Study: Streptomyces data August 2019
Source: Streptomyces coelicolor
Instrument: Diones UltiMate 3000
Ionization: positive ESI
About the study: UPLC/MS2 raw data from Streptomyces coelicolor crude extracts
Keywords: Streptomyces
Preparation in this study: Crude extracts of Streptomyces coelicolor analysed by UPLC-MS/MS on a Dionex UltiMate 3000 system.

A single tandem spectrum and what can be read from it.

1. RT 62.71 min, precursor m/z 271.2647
strong (>30%): 271.2633 [C17H35O2+ (precursor)] 57.0710 [C4H9+] 103.0761 [C5H11O2+ (C12H24 lost)] 71.0865 [C5H11+]
medium (5-30%): 117.0914 [C6H13O2+ (C11H22 lost)] 69.0709 [C5H9+] 85.1020 [C6H13+ (C11H22O2 lost)] 97.1018 [C7H13+ (C10H22O2 lost)] 83.0863 [C6H11+ (C11H24O2 lost)] 55.0553 [C4H7+] 95.0863 [C7H11+ (C10H24O2 lost)] 121.1016 [C9H13+ (C8H22O2 lost)]
weak (<5%): 97.0657 [C6H9O+ (C11H26O lost)] 73.0656 [C4H9O+ (C13H26O lost)]
What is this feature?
Likely formula C17H34O2 ([M+H]+, ion C17H35O2+). Class: Fatty Acyls. Confidence 0.98.
Structure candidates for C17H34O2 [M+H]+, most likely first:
Methyl hexadecanoate, CCCCCCCCCCCCCCCC(=O)OC, p=38%
none of these, p=62%
